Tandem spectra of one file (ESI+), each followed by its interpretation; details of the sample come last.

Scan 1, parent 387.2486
++++, > 70 %: [369.2383 [C19H33N2O5+]]
+++, 30–70 %: [337.2123 [C18H29N2O4+]]
++, 10–30 %: [355.2229 [C18H31N2O5+]]
Interpretation: Ion C19H35N2O6+, likely [M+H]+ of C19H34N2O6; structure open. tR 2966 s.
Structure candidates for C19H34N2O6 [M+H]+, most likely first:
  COC(=O)CCCCC(=O)NCCCCCCNC(=O)CCCCC(=O)O (in silico) 0.14
  none of these 0.86

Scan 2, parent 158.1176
++++, > 70 %: [140.1071 [C8H14NO+]]
+++, 30–70 %: [114.0914 [C6H12NO+]]
++, 10–30 %: [113.0597 [C6H9O2+]]
+, ≤ 10 %: [72.0808 [C4H10N+]]
Interpretation: Ion C8H16NO2+, likely [M+H]+ of C8H15NO2; structure open. tR 3166 s.

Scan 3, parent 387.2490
++++, > 70 %: [369.2383 [C19H33N2O5+]]
+++, 30–70 %: [337.2122 [C18H29N2O4+], 355.2229 [C18H31N2O5+]]
++, 10–30 %: [387.2489 [precursor]]
+, ≤ 10 %: [210.1490 [C12H20NO2+], 227.1756 [C12H23N2O2+], 228.1595 [C12H22NO3+], 242.1752 [C13H24NO3+]]
Interpretation: Ion C19H35N2O6+, likely [M+H]+ of C19H34N2O6; structure open. tR 3038 s.
Structure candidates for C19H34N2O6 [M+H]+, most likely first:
  COC(=O)CCCCC(=O)NCCCCCCNC(=O)CCCCC(=O)O (in silico) 0.14
  none of these 0.86

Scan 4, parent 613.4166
++++, > 70 %: [595.4081 [C31H55N4O7+]]
++, 10–30 %: [337.2131 [C18H29N2O4+], 581.3929 [C30H53N4O7+], 369.2393 [C19H33N2O5+], 563.3821 [C30H51N4O6+], 613.4185 [precursor]]
+, ≤ 10 %: [453.3450, 355.2237 [C18H31N2O5+], 454.3288, 210.1495 [C12H20NO2+], 577.3980 [C31H53N4O6+], 468.3445, 436.3183, 435.3343]
Interpretation: Ion C31H57N4O8+, likely [M+H]+ of C31H56N4O8; structure open. Likely class: Fatty Acyls. tR 3169 s.
Structure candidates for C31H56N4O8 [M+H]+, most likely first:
  COC(=O)CCCCC(=O)NCCCCCCNC(=O)CCCCC(=O)NCCCCCCNC(=O)CCCCC(=O)O (in silico) 0.16
  none of these 0.84

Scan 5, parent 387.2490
++++, > 70 %: [369.2384 [C19H33N2O5+]]
++, 10–30 %: [355.2229 [C18H31N2O5+], 337.2123 [C18H29N2O4+]]
Interpretation: Ion C19H35N2O6+, likely [M+H]+ of C19H34N2O6; structure open. tR 3147 s.
Structure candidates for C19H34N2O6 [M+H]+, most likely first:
  COC(=O)CCCCC(=O)NCCCCCCNC(=O)CCCCC(=O)O (in silico) 0.14
  none of these 0.86

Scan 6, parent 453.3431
++++, > 70 %: [435.3331 [C24H43N4O3+]]
+++, 30–70 %: [209.1649 [C12H21N2O+]]
++, 10–30 %: [436.3365, 336.2282 [C18H30N3O3+]]
+, ≤ 10 %: [226.1915 [C12H24N3O+], 453.3436 [precursor], 210.1490 [C12H20NO2+], 417.3226 [C24H41N4O2+]]
Interpretation: Ion formula C24H45N4O4+; adduct and structure open. Likely class: Lactams. tR 3081 s.

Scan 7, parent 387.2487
++++, > 70 %: [369.2383 [C19H33N2O5+]]
+++, 30–70 %: [355.2228 [C18H31N2O5+]]
++, 10–30 %: [337.2123 [C18H29N2O4+], 370.2419]
+, ≤ 10 %: [338.2158, 356.2263]
Interpretation: Ion C19H35N2O6+, likely [M+H]+ of C19H34N2O6; structure open. tR 3048 s.
Structure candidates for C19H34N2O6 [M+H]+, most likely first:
  COC(=O)CCCCC(=O)NCCCCCCNC(=O)CCCCC(=O)O (in silico) 0.14
  none of these 0.86

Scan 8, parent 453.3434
++++, > 70 %: [435.3331 [C24H43N4O3+]]
+++, 30–70 %: [436.3365, 209.1649 [C12H21N2O+]]
++, 10–30 %: [336.2282 [C18H30N3O3+]]
+, ≤ 10 %: [226.1915 [C12H24N3O+], 453.3438 [precursor], 210.1489 [C12H20NO2+], 417.3224 [C24H41N4O2+]]
Interpretation: Ion formula C24H45N4O4+; adduct and structure open. Likely class: Lactams. tR 3116 s.

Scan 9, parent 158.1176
++++, > 70 %: [140.1071 [C8H14NO+]]
+++, 30–70 %: [114.0914 [C6H12NO+]]
++, 10–30 %: [113.0598 [C6H9O2+]]
Interpretation: Ion C8H16NO2+, likely [M+H]+ of C8H15NO2; structure open. tR 2993 s.

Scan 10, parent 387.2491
++++, > 70 %: [369.2384 [C19H33N2O5+]]
++, 10–30 %: [355.2228 [C18H31N2O5+], 337.2122 [C18H29N2O4+]]
Interpretation: Ion C19H35N2O6+, likely [M+H]+ of C19H34N2O6; structure open. tR 3112 s.
Structure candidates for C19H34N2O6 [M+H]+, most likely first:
  COC(=O)CCCCC(=O)NCCCCCCNC(=O)CCCCC(=O)O (in silico) 0.14
  none of these 0.86

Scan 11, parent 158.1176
++++, > 70 %: [140.1071 [C8H14NO+]]
+++, 30–70 %: [114.0914 [C6H12NO+]]
++, 10–30 %: [113.0597 [C6H9O2+]]
Interpretation: Ion C8H16NO2+, likely [M+H]+ of C8H15NO2; structure open. tR 2960 s.

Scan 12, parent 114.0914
++++, > 70 %: [72.0807 [C4H10N+]]
++, 10–30 %: [58.0646 [C3H8N+], 96.0809 [C6H10N+]]
+, ≤ 10 %: [83.9611, 106.8721]
Interpretation: Ion C6H12NO+, likely [M+H]+ of C6H11NO; structure open. tR 2990 s.
Structure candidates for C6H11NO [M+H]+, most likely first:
  N-acetylpyrrolidine, CC(=O)N1CCCC1 0.07
  1-(2,2-dimethylaziridin-1-yl)ethanone, CC(=O)N1CC1(C)C 0.06
  N-cyclopropyl-N-methylacetamide, CC(=O)N(C)C1CC1 0.05
  N-but-1-en-2-ylacetamide, C=C(CC)NC(C)=O 0.03
  none of these 0.79

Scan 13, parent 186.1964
++++, > 70 %: [115.1230 [C6H15N2+]]
+++, 30–70 %: [169.1700 [C10H21N2+], 141.1387 [C8H17N2+]]
++, 10–30 %: [142.1420]
+, ≤ 10 %: [100.1120 [C6H14N+], 143.1542 [C8H19N2+], 98.0963 [C6H12N+]]
Interpretation: Ion C10H24N3+, likely [M+H]+ of C10H23N3; structure open. tR 3177 s.

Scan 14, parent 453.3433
++++, > 70 %: [435.3330 [C24H43N4O3+]]
+++, 30–70 %: [436.3364, 209.1649 [C12H21N2O+]]
++, 10–30 %: [336.2282 [C18H30N3O3+], 226.1915 [C12H24N3O+]]
+, ≤ 10 %: [453.3437 [precursor], 210.1489 [C12H20NO2+], 417.3224 [C24H41N4O2+], 337.2318, 210.1683]
Interpretation: Ion formula C24H45N4O4+; adduct and structure open. Likely class: Lactams. tR 3009 s.

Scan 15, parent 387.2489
++++, > 70 %: [369.2383 [C19H33N2O5+]]
++, 10–30 %: [355.2228 [C18H31N2O5+], 337.2123 [C18H29N2O4+]]
Interpretation: Ion C19H35N2O6+, likely [M+H]+ of C19H34N2O6; structure open. tR 3077 s.
Structure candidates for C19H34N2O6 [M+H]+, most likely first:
  COC(=O)CCCCC(=O)NCCCCCCNC(=O)CCCCC(=O)O (in silico) 0.14
  none of these 0.86

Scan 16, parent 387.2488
++++, > 70 %: [369.2382 [C19H33N2O5+]]
+++, 30–70 %: [337.2122 [C18H29N2O4+], 355.2228 [C18H31N2O5+]]
++, 10–30 %: [387.2488 [precursor]]
+, ≤ 10 %: [210.1490 [C12H20NO2+], 227.1756 [C12H23N2O2+], 228.1595 [C12H22NO3+], 242.1751 [C13H24NO3+]]
Interpretation: Ion C19H35N2O6+, likely [M+H]+ of C19H34N2O6; structure open. tR 3008 s.
Structure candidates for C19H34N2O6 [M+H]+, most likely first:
  COC(=O)CCCCC(=O)NCCCCCCNC(=O)CCCCC(=O)O (in silico) 0.14
  none of these 0.86

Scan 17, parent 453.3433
++++, > 70 %: [435.3331 [C24H43N4O3+]]
+++, 30–70 %: [209.1649 [C12H21N2O+], 436.3365]
++, 10–30 %: [336.2282 [C18H30N3O3+], 226.1915 [C12H24N3O+]]
+, ≤ 10 %: [453.3438 [precursor], 210.1489 [C12H20NO2+], 417.3225 [C24H41N4O2+]]
Interpretation: Ion formula C24H45N4O4+; adduct and structure open. Likely class: Lactams. tR 2970 s.

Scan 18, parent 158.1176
++++, > 70 %: [140.1071 [C8H14NO+]]
+++, 30–70 %: [114.0914 [C6H12NO+]]
++, 10–30 %: [113.0597 [C6H9O2+]]
Interpretation: Ion C8H16NO2+, likely [M+H]+ of C8H15NO2; structure open. tR 3099 s.

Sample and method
Source given for the study: environmental samples
Instrument: LTQ Orbitrap Velos Pro
Preparation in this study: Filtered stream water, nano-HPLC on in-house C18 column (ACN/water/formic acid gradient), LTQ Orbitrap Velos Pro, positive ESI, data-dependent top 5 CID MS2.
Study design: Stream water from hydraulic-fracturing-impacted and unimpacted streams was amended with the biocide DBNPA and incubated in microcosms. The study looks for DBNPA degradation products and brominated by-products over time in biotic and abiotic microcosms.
This injection: treatment: DBNPA biocide; setting: West Elk stream; time: day 21; health: hydraulic fracturing unimpacted; microcosm type: biotic; material: stream water
Project: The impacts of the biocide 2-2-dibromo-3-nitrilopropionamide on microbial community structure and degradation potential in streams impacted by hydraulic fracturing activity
Tags: DBNPA, small molecule, bromine, stream water, fracking, metabolite
